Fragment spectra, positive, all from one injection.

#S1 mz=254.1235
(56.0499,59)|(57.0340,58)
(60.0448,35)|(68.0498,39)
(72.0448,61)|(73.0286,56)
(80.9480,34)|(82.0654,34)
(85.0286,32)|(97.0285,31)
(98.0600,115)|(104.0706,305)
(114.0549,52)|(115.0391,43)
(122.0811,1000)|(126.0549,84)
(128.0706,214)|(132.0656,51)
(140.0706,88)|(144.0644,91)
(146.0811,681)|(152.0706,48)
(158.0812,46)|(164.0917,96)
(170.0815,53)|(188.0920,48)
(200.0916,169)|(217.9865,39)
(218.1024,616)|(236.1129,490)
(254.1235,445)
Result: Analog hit: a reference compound | O=CC(NCC(O)C(O)CO)C(O)C(O)C(O)CO | [M+H]+ | delta -30.0106 | -CH2O. So [M+H]+ of C9H19NO7. The scaffold is a hypothesis. RT 18 s.
Annotated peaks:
- m/z 56.0499 C3H6N+
- m/z 57.0340 C3H5O+
- m/z 68.0498 C4H6N+
- m/z 73.0286 C3H5O2+
- m/z 85.0286 C4H5O2+
- m/z 97.0285 C5H5O2+
- m/z 98.0600 C5H8NO+
- m/z 104.0706 C4H10NO2+
- m/z 114.0549 C5H8NO2+
- m/z 122.0811 C4H12NO3+
- m/z 126.0549 C6H8NO2+
- m/z 128.0706 C6H10NO2+
- m/z 132.0656 C5H10NO3+
- m/z 140.0706 C7H10NO2+
- m/z 146.0811 C6H12NO3+
- m/z 152.0706 C8H10NO2+
- m/z 158.0812 C7H12NO3+ loss of C2H8O4
- m/z 164.0917 C6H14NO4+ loss of C3H6O3
- m/z 170.0815 C8H12NO3+ loss of CH8O4
- m/z 188.0920 C8H14NO4+ loss of CH6O3
- m/z 200.0916 C9H14NO4+ loss of 3 H2O
- m/z 218.1024 C9H16NO5+ loss of 2 H2O
- m/z 236.1129 C9H18NO6+ loss of H2O
- m/z 254.1235 precursor

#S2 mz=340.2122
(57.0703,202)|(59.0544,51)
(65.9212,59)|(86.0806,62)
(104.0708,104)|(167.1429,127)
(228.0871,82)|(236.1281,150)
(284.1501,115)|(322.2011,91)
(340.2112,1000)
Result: C18H30NO5+; most likely C18H29NO5 as [M+H]+. No structure assigned. (p = 0.81). RT 232 s.
Annotated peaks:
- m/z 57.0703 C4H9+
- m/z 104.0708 C4H10NO2+
- m/z 167.1429 C11H19O+
- m/z 228.0871 C10H14NO5+
- m/z 236.1281 C13H18NO3+
- m/z 284.1501 C14H22NO5+ loss of C4H8
- m/z 322.2011 C18H28NO4+ loss of H2O
- m/z 340.2112 precursor

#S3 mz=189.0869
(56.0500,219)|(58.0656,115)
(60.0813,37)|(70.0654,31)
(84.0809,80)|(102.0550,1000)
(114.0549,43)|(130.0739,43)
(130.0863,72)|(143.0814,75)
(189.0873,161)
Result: Ion formula C7H13N2O4+; adduct and structure open. Possibly formed in the source. (p = 1.00). RT 22 s.
Annotated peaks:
- m/z 56.0500 C3H6N+
- m/z 58.0656 C3H8N+
- m/z 84.0809 C5H10N+
- m/z 102.0550 C4H8NO2+ loss of C3H5NO2
- m/z 114.0549 C5H8NO2+ loss of C2H5NO2
- m/z 130.0863 C6H12NO2+ loss of CHNO2
- m/z 143.0814 C6H11N2O2+ loss of CH2O2
- m/z 189.0873 precursor

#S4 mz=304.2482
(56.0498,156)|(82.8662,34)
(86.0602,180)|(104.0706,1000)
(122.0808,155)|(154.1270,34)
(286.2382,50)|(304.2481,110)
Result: C16H34NO4+; most likely C16H33NO4 as [M+H]+. No structure assigned. (p = 0.96). RT 305 s.
Possible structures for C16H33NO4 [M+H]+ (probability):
- [2-amino-3-hydroxy-2-(hydroxymethyl)propyl] dodecanoate, CCCCCCCCCCCC(=O)OCC(N)(CO)CO, p=8%
- N-[1,3-dihydroxy-2-(hydroxymethyl)propan-2-yl]dodecanamide, CCCCCCCCCCCC(=O)NC(CO)(CO)CO, p=4%
- not listed, p=88%
Annotated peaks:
- m/z 56.0498 C3H6N+
- m/z 86.0602 C4H8NO+
- m/z 104.0706 C4H10NO2+
- m/z 122.0808 C4H12NO3+
- m/z 286.2382 C16H32NO3+ loss of H2O
- m/z 304.2481 precursor

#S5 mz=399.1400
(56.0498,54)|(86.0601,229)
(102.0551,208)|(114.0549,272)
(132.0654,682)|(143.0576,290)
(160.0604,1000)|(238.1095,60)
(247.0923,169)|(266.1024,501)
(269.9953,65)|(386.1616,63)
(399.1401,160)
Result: C17H23N2O9+; most likely C17H22N2O9 as [M+H]+. No structure assigned. Likely class: Carboxylic acids and derivatives. (p = 0.96). RT 140 s.
Possible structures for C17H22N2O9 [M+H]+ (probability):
- COc1ccc(OC(=O)CN(CCN(CC(=O)O)CC(=O)O)CC(=O)O)cc1 (in silico), p=14%
- O=C(O)CN(CCN(CC(=O)O)C(Cc1ccc(O)cc1)C(=O)O)CC(=O)O, p=9%
- not listed, p=77%
Annotated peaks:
- m/z 56.0498 C3H6N+
- m/z 86.0601 C4H8NO+
- m/z 102.0551 C4H8NO2+
- m/z 114.0549 C5H8NO2+
- m/z 132.0654 C5H10NO3+
- m/z 160.0604 C6H10NO4+
- m/z 247.0923 C9H15N2O6+
- m/z 266.1024 C13H16NO5+
- m/z 399.1401 precursor

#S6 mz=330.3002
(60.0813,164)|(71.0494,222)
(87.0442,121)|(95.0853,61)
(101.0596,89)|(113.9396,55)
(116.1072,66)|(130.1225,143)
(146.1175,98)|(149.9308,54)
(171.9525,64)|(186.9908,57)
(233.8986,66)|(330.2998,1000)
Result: Ion formula C19H40NO3+; adduct and structure open. (p = 0.91). RT 289 s.
Annotated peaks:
- m/z 60.0813 C3H10N+
- m/z 71.0494 C4H7O+
- m/z 87.0442 C4H7O2+
- m/z 95.0853 C7H11+
- m/z 101.0596 C5H9O2+
- m/z 116.1072 C6H14NO+
- m/z 130.1225 C7H16NO+
- m/z 146.1175 C7H16NO2+
- m/z 330.2998 precursor

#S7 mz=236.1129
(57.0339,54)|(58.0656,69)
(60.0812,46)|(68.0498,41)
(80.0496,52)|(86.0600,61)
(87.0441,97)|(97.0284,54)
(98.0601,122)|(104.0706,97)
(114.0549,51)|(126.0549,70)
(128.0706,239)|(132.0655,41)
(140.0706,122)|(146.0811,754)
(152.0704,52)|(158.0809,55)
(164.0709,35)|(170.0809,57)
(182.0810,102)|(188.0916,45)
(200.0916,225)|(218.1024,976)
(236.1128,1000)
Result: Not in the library, but it fragments like a known compound (O=CC(NCC(O)CO)C(O)C(O)C(O)CO) offset by -18.0106 = -H2O. That gives C9H18NO6+. Treat the relationship as a lead only. Co-elutes with S1, which gives this ion as a fragment: possibly formed in the source. RT 18 s.
Annotated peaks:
- m/z 68.0498 C4H6N+
- m/z 80.0496 C5H6N+
- m/z 86.0600 C4H8NO+
- m/z 97.0284 C5H5O2+
- m/z 98.0601 C5H8NO+
- m/z 104.0706 C4H10NO2+
- m/z 114.0549 C5H8NO2+
- m/z 126.0549 C6H8NO2+
- m/z 128.0706 C6H10NO2+
- m/z 132.0655 C5H10NO3+
- m/z 140.0706 C7H10NO2+ loss of C2H8O4
- m/z 146.0811 C6H12NO3+ loss of C3H6O3
- m/z 152.0704 C8H10NO2+ loss of CH8O4
- m/z 158.0809 C7H12NO3+ loss of C2H6O3
- m/z 164.0709 C9H10NO2+ loss of H8O4
- m/z 170.0809 C8H12NO3+ loss of CH6O3
- m/z 182.0810 C9H12NO3+ loss of 3 H2O
- m/z 188.0916 C8H14NO4+ loss of CH4O2
- m/z 200.0916 C9H14NO4+ loss of 2 H2O
- m/z 218.1024 C9H16NO5+ loss of H2O
- m/z 236.1128 precursor

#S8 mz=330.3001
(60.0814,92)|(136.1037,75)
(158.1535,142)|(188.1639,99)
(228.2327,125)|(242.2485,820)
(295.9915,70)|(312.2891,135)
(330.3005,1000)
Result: Ion formula C19H40NO3+; adduct and structure open. (p = 0.98). RT 262 s.
Annotated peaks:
- m/z 60.0814 C3H10N+
- m/z 158.1535 C9H20NO+
- m/z 188.1639 C10H22NO2+
- m/z 228.2327 C14H30NO+
- m/z 242.2485 C15H32NO+ loss of C4H8O2
- m/z 312.2891 C19H38NO2+ loss of H2O
- m/z 330.3005 precursor

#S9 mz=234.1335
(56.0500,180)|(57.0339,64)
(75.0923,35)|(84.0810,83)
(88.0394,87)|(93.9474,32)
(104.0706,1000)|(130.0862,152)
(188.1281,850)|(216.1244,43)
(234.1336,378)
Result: C10H20NO5+; most likely C10H19NO5 as [M+H]+. No structure assigned. (p = 0.96). RT 25 s.
Possible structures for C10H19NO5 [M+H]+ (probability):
- CC(C)CC(NC(C(=O)O)C(C)O)C(=O)O, p=49%
- not listed, p=51%
Annotated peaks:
- m/z 56.0500 C3H6N+
- m/z 57.0339 C3H5O+
- m/z 84.0810 C5H10N+
- m/z 88.0394 C3H6NO2+
- m/z 104.0706 C4H10NO2+
- m/z 130.0862 C6H12NO2+
- m/z 188.1281 C9H18NO3+ loss of CH2O2
- m/z 234.1336 precursor

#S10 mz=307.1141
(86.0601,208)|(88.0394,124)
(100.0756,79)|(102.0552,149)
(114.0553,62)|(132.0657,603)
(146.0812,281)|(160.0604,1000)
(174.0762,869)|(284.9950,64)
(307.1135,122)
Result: C11H19N2O8+; most likely C11H18N2O8 as [M+H]+. No structure assigned. (p = 1.00). RT 26 s.
Possible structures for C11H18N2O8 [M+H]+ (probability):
- CC(C(=O)O)N(CCN(CC(=O)O)CC(=O)O)CC(=O)O, p=14%
- COC(=O)CN(CCN(CC(=O)O)CC(=O)O)CC(=O)O (in silico), p=4%
- CC(CN(CC(=O)O)CC(=O)O)N(CC(=O)O)CC(=O)O, p=3%
- not listed, p=79%
Annotated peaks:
- m/z 86.0601 C4H8NO+
- m/z 88.0394 C3H6NO2+
- m/z 100.0756 C5H10NO+
- m/z 102.0552 C4H8NO2+
- m/z 114.0553 C5H8NO2+
- m/z 132.0657 C5H10NO3+
- m/z 146.0812 C6H12NO3+
- m/z 160.0604 C6H10NO4+
- m/z 174.0762 C7H12NO4+
- m/z 307.1135 precursor

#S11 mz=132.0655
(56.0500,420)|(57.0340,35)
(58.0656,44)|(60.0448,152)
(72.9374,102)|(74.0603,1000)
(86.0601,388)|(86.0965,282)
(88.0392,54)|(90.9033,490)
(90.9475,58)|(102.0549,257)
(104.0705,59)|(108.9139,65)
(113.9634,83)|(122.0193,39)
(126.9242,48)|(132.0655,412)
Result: Ion formula C5H10NO3+; adduct and structure open. (p = 0.99). RT 22 s.
Annotated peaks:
- m/z 56.0500 C3H6N+ loss of C2H4O3
- m/z 58.0656 C3H8N+ loss of C2H2O3
- m/z 60.0448 C2H6NO+ loss of C3H4O2
- m/z 74.0603 C3H8NO+ loss of C2H2O2
- m/z 86.0601 C4H8NO+ loss of CH2O2
- m/z 88.0392 C3H6NO2+ loss of C2H4O
- m/z 102.0549 C4H8NO2+ loss of CH2O
- m/z 104.0705 C4H10NO2+ loss of CO
- m/z 132.0655 precursor

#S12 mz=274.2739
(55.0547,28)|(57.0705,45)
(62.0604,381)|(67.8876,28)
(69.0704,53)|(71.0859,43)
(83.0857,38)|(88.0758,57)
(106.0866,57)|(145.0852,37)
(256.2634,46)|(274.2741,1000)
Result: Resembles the [M+H]+ spectrum of Pentadecanoyl Ethanolamide (CCCCCCCCCCCCCCC(=O)NCCO, m/z 286.2741); the precursor differs by -C. Formula C16H35NO2, [M+H]+. The link is tentative. RT 331 s.
Annotated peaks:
- m/z 55.0547 C4H7+
- m/z 57.0705 C4H9+
- m/z 62.0604 C2H8NO+
- m/z 69.0704 C5H9+
- m/z 71.0859 C5H11+
- m/z 83.0857 C6H11+
- m/z 256.2634 C16H34NO+ loss of H2O
- m/z 274.2741 precursor

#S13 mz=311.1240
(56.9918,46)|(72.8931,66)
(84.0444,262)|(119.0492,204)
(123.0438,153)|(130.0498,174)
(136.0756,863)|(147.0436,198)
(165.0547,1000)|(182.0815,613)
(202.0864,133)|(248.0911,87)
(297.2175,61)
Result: Glutamyltyrosine, C14H18N2O6, [M+H]+, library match (level 2). SMILES NC(CCC(O)=NC(Cc1ccc(O)cc1)C(=O)O)C(=O)O. RT 32 s.
Annotated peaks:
- m/z 84.0444 C4H6NO+
- m/z 119.0492 C8H7O+
- m/z 123.0438 C7H7O2+
- m/z 130.0498 C5H8NO3+
- m/z 136.0756 C8H10NO+ tyrosine immonium
- m/z 147.0436 C9H7O2+
- m/z 165.0547 C9H9O3+
- m/z 182.0815 C9H12NO3+
- m/z 202.0864 C12H12NO2+
- m/z 248.0911 C13H14NO4+ loss of CH5NO2

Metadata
Source given for the study: environmental samples
MS platform: Q Exactive
Preparation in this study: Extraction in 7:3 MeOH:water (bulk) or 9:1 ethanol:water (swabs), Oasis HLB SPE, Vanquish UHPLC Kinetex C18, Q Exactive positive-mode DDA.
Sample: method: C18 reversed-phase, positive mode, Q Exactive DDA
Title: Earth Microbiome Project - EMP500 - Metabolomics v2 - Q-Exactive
